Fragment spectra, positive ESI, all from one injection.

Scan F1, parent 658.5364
147.118 (33, C11H15+), 161.135 (39), 185.135 (31), 201.161 (91), 203.178 (44), 257.189 (32, C18H25O+), 267.209 (64, C20H27+), 285.224 (110), 287.234 (35), 287.247 (33), 313.276 (40), 337.274 (308, C21H37O3+), 339.289 (493, C21H39O3+), 359.261 (72, C26H33N+•), 361.273 (80, C23H37O3+), 623.500 (622), 641.511 (559, C41H69O5+ (NH3 lost)), 658.540 (999, precursor)
Annotation: [M+NH4]+ of DG 38:6, C41H68O5 (rule-based lipid annotation). Sum composition; the individual chains are not resolved. Observed at 7.4 min.

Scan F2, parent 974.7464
252.270 (12), 264.269 (153, C18H34N+), 282.280 (18), 602.625 (21), 614.621 (149, C42H80NO+), 616.636 (17), 632.633 (781, C42H82NO2+), 650.643 (139, C42H84NO3+), 794.685 (425, C48H92NO7+), 812.696 (145, C48H94NO8+), 956.737 (999, C54H102NO12+ (H2O lost)), 974.746 (635, precursor)
Annotation: Likely formula C54H103NO13 ([M+H]+, ion C54H104NO13+). Likely class: Sphingolipids. (p = 0.99). Observed at 8.1 min.

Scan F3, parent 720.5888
125.000 (9), 184.074 (394, C5H15NO4P+), 185.077 (6), 577.520 (16, C37H69O4+), 578.524 (28), 579.525 (161), 718.275 (6), 720.586 (999, precursor)
Annotation: [M+H]+ of PC O-32:0, C40H82NO7P (rule-based lipid annotation). Only the total of carbons and double bonds is known. Observed at 6.9 min.

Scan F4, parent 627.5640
59.063 (940), 133.105 (84), 159.117 (129, C12H15+), 187.148 (73, C14H19+), 203.141 (81), 211.147 (111, C16H19+), 213.167 (81), 215.182 (90), 223.150 (88), 269.227 (308, C20H29+), 283.239 (77, C16H31N2O2+), 293.226 (577, C22H29+), 311.236 (999, C22H31O+), 329.249 (139, C22H33O2+), 385.274 (416), 387.289 (103), 609.521 (498), 609.603 (248)
Annotation: Ion formula C37H75N2O5+; adduct and structure open. Another ion of the same compound would help confirm this. (p = 0.96). Observed at 8.0 min.

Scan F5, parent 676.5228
71.088 (15), 81.073 (12), 109.105 (18), 239.240 (13), 266.281 (49), 279.261 (36), 285.243 (73, C17H33O3+), 313.275 (623, C19H37O3+), 364.260 (396, C18H39NO4P+), 392.284 (26), 436.293 (77), 535.493 (20), 535.510 (104), 658.497 (50), 676.524 (999, precursor)
Annotation: C37H74NO7P, [M+H]+: PE O-32:1 or an isomer (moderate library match). Belongs to ether phosphatidylethanolamine. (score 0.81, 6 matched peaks). Observed at 7.1 min.

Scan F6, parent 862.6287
184.074 (168, C5H15NO4P+), 679.562 (5), 803.567 (5), 804.622 (115), 814.682 (6), 859.860 (8), 862.629 (999, precursor)
Annotation: PC 42:6, C50H88NO8P, [M+H]+; phosphatidylcholine by its class-specific fragments. Observed at 7.4 min.

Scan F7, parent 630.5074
95.087 (26), 131.086 (38), 159.116 (48), 161.133 (23), 171.115 (35), 181.099 (31), 185.135 (39), 201.168 (28), 211.147 (28), 227.182 (54), 285.242 (999, C17H33O3+), 293.229 (111), 295.246 (26), 311.238 (136, C22H31O+), 385.274 (121, C25H37O3+), 595.467 (945), 613.482 (324, C39H65O5+ (NH3 lost)), 630.506 (668, precursor)
Annotation: Tentative composition C39H68NO5+. Observed at 7.0 min.

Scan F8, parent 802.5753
184.072 (36), 198.090 (53, C6H17NO4P+), 213.167 (5), 320.329 (7), 333.314 (8), 354.271 (14), 385.274 (365), 418.306 (166, C22H45NO4P+), 508.285 (28, C27H43NO6P+), 640.639 (7), 661.556 (113, C45H73O3+), 744.585 (23), 759.488 (5), 759.522 (13), 784.553 (26), 789.603 (15), 789.633 (5), 802.575 (999, precursor)
Annotation: Ion formula C47H81NO7P+; adduct and structure open. (p = 0.99). Observed at 7.3 min.

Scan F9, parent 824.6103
184.074 (84, C5H15NO4P+), 198.089 (100, C6H17NO4P+), 764.489 (7), 765.482 (37), 765.518 (14), 822.006 (10), 824.613 (999, precursor)
Annotation: Formula only (level 4): ion C47H87NO8P+; adduct uncertain. Observed at 6.8 min.

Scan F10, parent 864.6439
184.073 (141, C5H15NO4P+), 651.533 (7), 804.521 (8), 805.687 (13), 806.567 (129, C46H81NO8P+ (C4H10 lost)), 806.678 (103), 864.640 (999, precursor)
Annotation: Level 3: PC 42:5 | C50H90NO8P | [M+H]+. Sum composition; the individual chains are not resolved. Observed at 7.5 min.

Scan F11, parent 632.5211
81.070 (30), 121.098 (33), 171.116 (31), 173.132 (41, C13H17+), 175.142 (32), 185.138 (57), 187.152 (44), 201.161 (70), 257.233 (51), 267.211 (208, C20H27+), 285.222 (173, C20H29O+), 313.274 (999, C19H37O3+), 359.260 (234, C23H35O3+), 489.409 (35), 597.460 (47), 597.489 (777, C39H65O4+ (H2O + NH3 lost)), 615.496 (652, C39H67O5+ (NH3 lost)), 632.525 (635, precursor)
Annotation: [M+NH4]+ of DG 16:0_20:5, C39H66O5 (rule-based lipid annotation). Observed at 7.3 min.

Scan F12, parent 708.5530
131.086 (18), 173.135 (20), 187.151 (22), 213.159 (20), 265.199 (19), 269.228 (22), 293.227 (50, C22H29+), 311.237 (74, C22H31O+), 345.282 (24), 363.289 (549, C23H39O3+), 365.308 (25), 385.273 (89, C25H37O3+), 387.290 (21), 667.230 (24), 667.249 (43), 673.517 (566, C45H69O4+ (H2O + NH3 lost)), 691.525 (351), 708.553 (999, precursor)
Annotation: Fragments are those of a diacylglycerol. Mass fits DG 20:3_22:6, C45H70O5, as [M+NH4]+. Observed at 7.4 min.

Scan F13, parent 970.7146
262.254 (156, C18H32N+), 264.270 (13), 280.266 (19), 598.593 (24), 610.591 (172, C42H76NO+), 612.609 (18), 628.601 (840), 646.614 (126, C42H80NO3+), 790.651 (458), 808.665 (147, C48H90NO8+), 952.705 (999, C54H98NO12+ (H2O lost)), 970.715 (776, precursor)
Annotation: Likely formula C54H99NO13 ([M+H]+, ion C54H100NO13+). Likely class: Sphingolipids. (p = 0.98). Observed at 7.3 min.

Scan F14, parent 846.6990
184.072 (70), 185.081 (22), 264.267 (14), 282.280 (24), 410.359 (16), 426.397 (13), 630.602 (20), 647.609 (18), 648.628 (62, C42H82NO3+), 652.606 (28), 661.613 (174), 666.635 (489, C46H82O2+•), 666.704 (12), 684.646 (999, C46H84O3+•), 788.620 (69), 828.654 (21), 832.704 (10), 843.972 (10)
Annotation: Ion formula C48H96NO10+; adduct and structure open. Likely class: Sphingolipids. (p = 0.99). Observed at 8.1 min.

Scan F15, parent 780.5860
135.117 (7), 294.314 (24), 358.316 (8), 361.275 (9), 389.304 (417, C25H41O3+), 392.294 (186), 448.332 (12), 466.334 (11), 512.300 (9), 512.319 (18), 639.565 (129), 762.574 (12), 763.628 (8), 780.584 (999, precursor)
Annotation: PE O-40:5, C45H82NO7P, [M+H]+ (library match). Sum composition; the individual chains are not resolved. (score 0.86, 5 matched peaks). Observed at 7.7 min.

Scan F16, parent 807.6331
184.073 (24), 185.076 (6), 624.567 (119), 652.536 (65), 666.573 (5), 748.559 (187, C42H80NNaO6P+ (C3H9N lost)), 807.632 (999, precursor)
Annotation: [M+Na]+ of SM 40:2;O2, C45H89N2O6P. (p = 0.97). Observed at 7.3 min.

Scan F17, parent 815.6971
86.099 (17), 104.108 (7), 125.000 (41, C2H6O4P+), 166.063 (7), 184.074 (514, C5H15NO4P+), 184.850 (19), 184.866 (8), 184.963 (38), 185.069 (15), 185.169 (13), 264.268 (5), 614.620 (10), 738.607 (11), 797.684 (140), 813.079 (82), 815.693 (999, precursor)
Annotation: Fragments are those of a sphingomyelin. Mass fits SM 42:1;O2, C47H95N2O6P, as [M+H]+. Observed at 8.2 min.

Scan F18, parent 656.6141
252.271 (21), 264.268 (97, C18H34N+), 265.254 (18), 282.280 (188, C18H36NO+), 300.288 (48, C18H38NO2+), 300.300 (11), 309.043 (23), 327.056 (35), 356.352 (43, C22H46NO2+), 398.367 (15), 590.592 (12), 591.361 (32), 591.382 (18), 602.584 (57), 620.593 (169), 621.568 (25), 638.606 (999, C40H80NO4+ (H2O lost)), 656.615 (975, precursor)
Annotation: Ion formula C40H82NO5+; adduct and structure open. (p = 1.00). Observed at 7.6 min.

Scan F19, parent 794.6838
184.074 (12), 252.267 (9), 264.268 (140, C18H34N+), 282.280 (13, C18H36NO+), 368.387 (10, C24H50NO+), 444.321 (6), 602.622 (8, C41H80NO+), 614.615 (56), 616.638 (20, C42H82NO+), 632.635 (38, C42H82NO2+), 653.563 (9), 794.683 (999, precursor)
Annotation: Likely formula C48H93NO8 ([M+H-H2O]+, ion C48H92NO7+). (p = 0.98). Observed at 8.4 min.

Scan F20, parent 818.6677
184.074 (23), 264.270 (15, C18H34N+), 282.280 (49, C18H36NO+), 300.291 (18, C18H38NO2+), 356.354 (12, C22H46NO2+), 602.586 (20), 620.596 (71, C40H78NO3+), 638.606 (466, C40H80NO4+), 656.617 (999, C40H82NO5+), 677.545 (26), 760.581 (17), 800.662 (15), 818.664 (517, precursor)
Annotation: C46H91NO10, seen as [M+H]+: HexCer 40:0;O4. Sum composition; the individual chains are not resolved. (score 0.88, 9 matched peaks). Observed at 7.6 min.

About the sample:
Organism: Mus musculus
Genotype: db/m control
Method: positive ion mode
Material: Kidney
Health: control
Title: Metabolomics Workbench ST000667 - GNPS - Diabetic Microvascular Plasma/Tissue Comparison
